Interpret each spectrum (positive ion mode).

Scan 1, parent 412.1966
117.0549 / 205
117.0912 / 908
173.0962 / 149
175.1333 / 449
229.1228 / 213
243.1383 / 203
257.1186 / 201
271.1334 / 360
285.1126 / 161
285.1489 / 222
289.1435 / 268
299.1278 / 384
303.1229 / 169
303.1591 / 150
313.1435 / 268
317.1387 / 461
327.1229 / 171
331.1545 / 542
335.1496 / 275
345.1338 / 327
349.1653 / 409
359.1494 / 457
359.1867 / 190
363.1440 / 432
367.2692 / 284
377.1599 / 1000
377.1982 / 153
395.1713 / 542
Ion C20H30NO8+, likely [M+NH4]+ of C20H26O8; structure open. Retention 376 s.
Peaks: 117.0549 = C5H9O3+; 117.0912 = C6H13O2+; 173.0962 = C12H13O+; 175.1333 = C9H19O3+; 229.1228 = C15H17O2+; 243.1383 = C16H19O2+; 271.1334 = C17H19O3+; 285.1126 = C17H17O4+; 285.1489 = C18H21O3+; 289.1435 = C17H21O4+; 299.1278 = C18H19O4+; 303.1229 = C17H19O5+; 303.1591 = C18H23O4+; 313.1435 = C19H21O4+ loss of CH9NO4; 317.1387 = C18H21O5+ loss of C2H9NO3; 327.1229 = C19H19O5+ loss of CH11NO3; 331.1545 = C19H23O5+ loss of CH7NO3; 335.1496 = C18H23O6+ loss of C2H7NO2; 345.1338 = C19H21O6+ loss of CH9NO2; 349.1653 = C19H25O6+ loss of CH5NO2; 359.1494 = C20H23O6+ loss of 2 H2O + NH3; 363.1440 = C19H23O7+ loss of CH7NO; 377.1599 = C20H25O7+ loss of H2O + NH3; 395.1713 = C20H27O8+ loss of NH3

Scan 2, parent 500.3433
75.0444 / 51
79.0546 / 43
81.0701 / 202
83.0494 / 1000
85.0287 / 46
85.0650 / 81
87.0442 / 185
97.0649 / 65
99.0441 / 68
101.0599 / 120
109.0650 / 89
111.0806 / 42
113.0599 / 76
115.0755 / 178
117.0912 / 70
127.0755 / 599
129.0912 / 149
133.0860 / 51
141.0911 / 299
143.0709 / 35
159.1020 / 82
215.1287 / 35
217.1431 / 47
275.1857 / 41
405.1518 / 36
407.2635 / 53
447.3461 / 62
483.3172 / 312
Ion C23H50NO10+, likely [M+NH4]+ of C23H46O10; structure open. Retention 378 s.
Peaks: 75.0444 = C3H7O2+; 79.0546 = C6H7+; 81.0701 = C6H9+; 83.0494 = C5H7O+; 85.0287 = C4H5O2+; 85.0650 = C5H9O+; 87.0442 = C4H7O2+; 97.0649 = C6H9O+; 99.0441 = C5H7O2+; 101.0599 = C5H9O2+; 109.0650 = C7H9O+; 111.0806 = C7H11O+; 113.0599 = C6H9O2+; 115.0755 = C6H11O2+; 117.0912 = C6H13O2+; 127.0755 = C7H11O2+; 129.0912 = C7H13O2+; 133.0860 = C6H13O3+; 141.0911 = C8H13O2+; 159.1020 = C8H15O3+; 217.1431 = C11H21O4+; 275.1857 = C14H27O5+; 407.2635 = C20H39O8+ loss of C3H11NO2; 483.3172 = C23H47O10+ loss of NH3

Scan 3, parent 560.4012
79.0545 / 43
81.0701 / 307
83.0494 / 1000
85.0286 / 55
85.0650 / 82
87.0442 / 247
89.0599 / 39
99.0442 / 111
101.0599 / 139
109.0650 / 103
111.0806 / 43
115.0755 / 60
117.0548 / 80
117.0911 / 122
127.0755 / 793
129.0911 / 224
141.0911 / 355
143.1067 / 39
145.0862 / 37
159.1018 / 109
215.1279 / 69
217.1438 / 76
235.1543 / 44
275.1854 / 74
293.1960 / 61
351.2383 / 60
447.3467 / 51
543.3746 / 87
Ion C26H58NO11+, likely [M+NH4]+ of C26H54O11; structure open. Retention 398 s.
Peaks: 79.0545 = C6H7+; 81.0701 = C6H9+; 83.0494 = C5H7O+; 85.0286 = C4H5O2+; 85.0650 = C5H9O+; 87.0442 = C4H7O2+; 99.0442 = C5H7O2+; 101.0599 = C5H9O2+; 109.0650 = C7H9O+; 111.0806 = C7H11O+; 115.0755 = C6H11O2+; 117.0548 = C5H9O3+; 117.0911 = C6H13O2+; 127.0755 = C7H11O2+; 129.0911 = C7H13O2+; 141.0911 = C8H13O2+; 159.1018 = C8H15O3+; 215.1279 = C11H19O4+; 217.1438 = C11H21O4+; 235.1543 = C11H23O5+; 275.1854 = C14H27O5+; 293.1960 = C14H29O6+; 543.3746 = C26H55O11+ loss of NH3

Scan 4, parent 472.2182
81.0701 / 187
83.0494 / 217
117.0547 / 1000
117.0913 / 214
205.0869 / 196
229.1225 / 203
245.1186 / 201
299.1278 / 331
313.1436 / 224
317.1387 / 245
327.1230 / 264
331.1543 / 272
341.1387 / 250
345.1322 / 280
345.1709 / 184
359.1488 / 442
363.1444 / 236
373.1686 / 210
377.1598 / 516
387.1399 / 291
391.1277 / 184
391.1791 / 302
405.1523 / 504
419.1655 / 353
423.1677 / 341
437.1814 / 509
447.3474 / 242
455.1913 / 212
Ion C22H34NO10+, likely [M+NH4]+ of C22H30O10; structure open. Retention 401 s.
Peaks: 81.0701 = C6H9+; 83.0494 = C5H7O+; 117.0547 = C5H9O3+; 117.0913 = C6H13O2+; 205.0869 = C12H13O3+; 229.1225 = C15H17O2+; 313.1436 = C19H21O4+; 327.1230 = C19H19O5+; 331.1543 = C19H23O5+; 341.1387 = C20H21O5+; 345.1709 = C20H25O5+; 359.1488 = C20H23O6+; 363.1444 = C19H23O7+; 377.1598 = C20H25O7+ loss of C2H9NO3; 437.1814 = C22H29O9+ loss of H2O + NH3; 455.1913 = C22H31O10+ loss of NH3

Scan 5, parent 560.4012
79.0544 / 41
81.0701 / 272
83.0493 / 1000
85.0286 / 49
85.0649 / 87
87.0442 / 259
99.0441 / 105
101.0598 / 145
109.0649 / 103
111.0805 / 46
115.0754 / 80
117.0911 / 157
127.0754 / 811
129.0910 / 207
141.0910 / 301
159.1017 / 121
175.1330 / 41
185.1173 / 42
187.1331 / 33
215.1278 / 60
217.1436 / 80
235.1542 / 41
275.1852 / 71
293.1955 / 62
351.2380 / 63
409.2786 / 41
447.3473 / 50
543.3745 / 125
Ion C26H58NO11+, likely [M+NH4]+ of C26H54O11; structure open. Retention 403 s.
Peaks: 79.0544 = C6H7+; 81.0701 = C6H9+; 83.0493 = C5H7O+; 85.0286 = C4H5O2+; 85.0649 = C5H9O+; 87.0442 = C4H7O2+; 99.0441 = C5H7O2+; 101.0598 = C5H9O2+; 109.0649 = C7H9O+; 111.0805 = C7H11O+; 115.0754 = C6H11O2+; 117.0911 = C6H13O2+; 127.0754 = C7H11O2+; 129.0910 = C7H13O2+; 141.0910 = C8H13O2+; 159.1017 = C8H15O3+; 175.1330 = C9H19O3+; 185.1173 = C10H17O3+; 215.1278 = C11H19O4+; 217.1436 = C11H21O4+; 235.1542 = C11H23O5+; 275.1852 = C14H27O5+; 293.1955 = C14H29O6+; 543.3745 = C26H55O11+ loss of NH3

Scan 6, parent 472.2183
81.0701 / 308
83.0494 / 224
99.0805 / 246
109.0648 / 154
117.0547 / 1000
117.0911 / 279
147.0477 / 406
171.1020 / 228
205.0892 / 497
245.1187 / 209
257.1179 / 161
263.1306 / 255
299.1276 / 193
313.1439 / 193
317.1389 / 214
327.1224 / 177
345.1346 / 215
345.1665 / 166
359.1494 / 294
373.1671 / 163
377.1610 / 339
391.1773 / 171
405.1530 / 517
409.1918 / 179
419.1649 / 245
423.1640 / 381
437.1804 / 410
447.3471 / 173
Ion formula C22H34NO10+; adduct and structure open. Retention 408 s.
Peaks: 81.0701 = C6H9+; 83.0494 = C5H7O+; 99.0805 = C6H11O+; 109.0648 = C7H9O+; 117.0547 = C5H9O3+; 117.0911 = C6H13O2+; 171.1020 = C9H15O3+; 205.0892 = C15H11N+•; 257.1179 = C16H17O3+; 313.1439 = C19H21O4+; 327.1224 = C19H19O5+; 345.1346 = C19H21O6+; 359.1494 = C20H23O6+; 377.1610 = C20H25O7+ loss of C2H9NO3; 423.1640 = C21H27O9+ loss of CH7NO; 437.1804 = C22H29O9+ loss of H2O + NH3

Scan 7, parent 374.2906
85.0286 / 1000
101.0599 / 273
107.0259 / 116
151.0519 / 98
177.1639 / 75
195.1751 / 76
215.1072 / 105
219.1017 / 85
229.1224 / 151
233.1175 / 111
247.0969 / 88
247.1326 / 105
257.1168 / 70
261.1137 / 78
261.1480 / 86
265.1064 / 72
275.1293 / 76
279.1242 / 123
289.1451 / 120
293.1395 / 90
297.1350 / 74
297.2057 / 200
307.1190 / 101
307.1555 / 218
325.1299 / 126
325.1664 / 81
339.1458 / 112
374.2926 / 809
Ion formula C20H40NO5+; adduct and structure open. Retention 410 s.
Peaks: 85.0286 = C4H5O2+; 101.0599 = C5H9O2+; 177.1639 = C13H21+; 195.1751 = C13H23O+; 297.2057 = C17H29O4+ loss of C3H11NO; 374.2926 = precursor

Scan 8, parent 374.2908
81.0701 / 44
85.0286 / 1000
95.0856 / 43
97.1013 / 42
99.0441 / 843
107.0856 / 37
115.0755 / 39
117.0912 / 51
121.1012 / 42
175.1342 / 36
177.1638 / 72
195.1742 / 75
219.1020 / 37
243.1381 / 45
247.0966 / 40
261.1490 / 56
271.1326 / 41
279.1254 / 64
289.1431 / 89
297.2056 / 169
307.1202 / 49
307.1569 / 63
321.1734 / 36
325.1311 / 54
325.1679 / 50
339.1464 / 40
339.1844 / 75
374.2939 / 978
Lipid: CAR 13:0;O (C20H39NO5, [M+H]+). The places of the oxygens and of any double bond are not determined. Retention 418 s.
Peaks: 81.0701 = C6H9+; 85.0286 = C4H5O2+; 95.0856 = C7H11+; 97.1013 = C7H13+; 99.0441 = C5H7O2+; 117.0912 = C6H13O2+; 121.1012 = C9H13+; 177.1638 = C13H21+; 195.1742 = C13H23O+; 297.2056 = C17H29O4+ loss of C3H11NO; 374.2939 = precursor

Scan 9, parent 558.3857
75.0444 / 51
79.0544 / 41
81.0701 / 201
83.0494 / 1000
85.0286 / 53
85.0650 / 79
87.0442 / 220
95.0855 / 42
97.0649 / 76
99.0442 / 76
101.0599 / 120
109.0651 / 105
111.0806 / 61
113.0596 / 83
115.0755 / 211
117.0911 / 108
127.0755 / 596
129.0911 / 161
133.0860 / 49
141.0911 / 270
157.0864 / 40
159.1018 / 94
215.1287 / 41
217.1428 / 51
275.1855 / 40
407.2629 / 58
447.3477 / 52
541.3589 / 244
Ion C26H56NO11+, likely [M+NH4]+ of C26H52O11; structure open. Retention 419 s.
Peaks: 75.0444 = C3H7O2+; 79.0544 = C6H7+; 81.0701 = C6H9+; 83.0494 = C5H7O+; 85.0286 = C4H5O2+; 85.0650 = C5H9O+; 87.0442 = C4H7O2+; 95.0855 = C7H11+; 97.0649 = C6H9O+; 99.0442 = C5H7O2+; 101.0599 = C5H9O2+; 109.0651 = C7H9O+; 111.0806 = C7H11O+; 113.0596 = C6H9O2+; 115.0755 = C6H11O2+; 117.0911 = C6H13O2+; 127.0755 = C7H11O2+; 129.0911 = C7H13O2+; 133.0860 = C6H13O3+; 141.0911 = C8H13O2+; 159.1018 = C8H15O3+; 215.1287 = C11H19O4+; 217.1428 = C11H21O4+; 275.1855 = C14H27O5+; 541.3589 = C26H53O11+ loss of NH3

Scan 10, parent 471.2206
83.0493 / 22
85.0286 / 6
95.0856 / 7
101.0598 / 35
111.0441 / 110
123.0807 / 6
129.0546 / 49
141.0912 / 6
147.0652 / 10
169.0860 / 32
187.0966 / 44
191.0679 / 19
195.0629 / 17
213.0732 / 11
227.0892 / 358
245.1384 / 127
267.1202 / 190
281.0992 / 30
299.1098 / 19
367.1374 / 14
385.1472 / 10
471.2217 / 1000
Ion C21H36NaO10+, likely [M+Na]+ of C21H36O10; structure open. Retention 433 s.
Peaks: 83.0493 = C5H7O+; 101.0598 = C5H9O2+; 111.0441 = C6H7O2+; 129.0546 = C6H9O3+; 169.0860 = C9H13O3+; 187.0966 = C9H15O4+; 191.0679 = C9H12NaO3+; 195.0629 = C8H12NaO4+; 227.0892 = C9H16NaO5+; 245.1384 = C12H21O5+; 267.1202 = C12H20NaO5+; 281.0992 = C12H18NaO6+; 299.1098 = C12H20NaO7+; 471.2217 = precursor

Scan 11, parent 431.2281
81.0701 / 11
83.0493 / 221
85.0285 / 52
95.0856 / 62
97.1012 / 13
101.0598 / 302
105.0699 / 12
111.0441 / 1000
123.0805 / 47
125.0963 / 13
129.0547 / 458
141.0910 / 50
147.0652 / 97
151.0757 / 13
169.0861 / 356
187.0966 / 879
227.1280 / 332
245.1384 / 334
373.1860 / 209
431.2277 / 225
Ion formula C21H35O9+; adduct and structure open. Retention 433 s.
Peaks: 83.0493 = C5H7O+; 85.0285 = C4H5O2+; 95.0856 = C7H11+; 101.0598 = C5H9O2+; 111.0441 = C6H7O2+; 123.0805 = C8H11O+; 129.0547 = C6H9O3+; 141.0910 = C8H13O2+; 147.0652 = C6H11O4+; 169.0861 = C9H13O3+; 187.0966 = C9H15O4+; 227.1280 = C12H19O4+; 245.1384 = C12H21O5+; 373.1860 = C18H29O8+ loss of C3H6O; 431.2277 = precursor

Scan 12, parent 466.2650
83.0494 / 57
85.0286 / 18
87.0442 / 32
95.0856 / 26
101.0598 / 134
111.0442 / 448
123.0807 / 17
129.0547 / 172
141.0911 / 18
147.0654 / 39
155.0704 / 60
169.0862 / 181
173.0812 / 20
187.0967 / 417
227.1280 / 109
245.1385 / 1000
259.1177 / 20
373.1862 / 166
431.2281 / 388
Ion C21H40NO10+, likely [M+NH4]+ of C21H36O10; structure open. Retention 435 s.
Peaks: 83.0494 = C5H7O+; 101.0598 = C5H9O2+; 111.0442 = C6H7O2+; 129.0547 = C6H9O3+; 155.0704 = C8H11O3+; 169.0862 = C9H13O3+; 187.0967 = C9H15O4+; 227.1280 = C12H19O4+; 245.1385 = C12H21O5+; 373.1862 = C18H29O8+ loss of C3H11NO2; 431.2281 = C21H35O9+ loss of H2O + NH3

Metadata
Source given for the study: environmental samples
Acquired on: Q Exactive
Setting: coral reef, Moorea
Material: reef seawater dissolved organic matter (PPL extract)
Extract: solid-phase extraction (PPL)
Project: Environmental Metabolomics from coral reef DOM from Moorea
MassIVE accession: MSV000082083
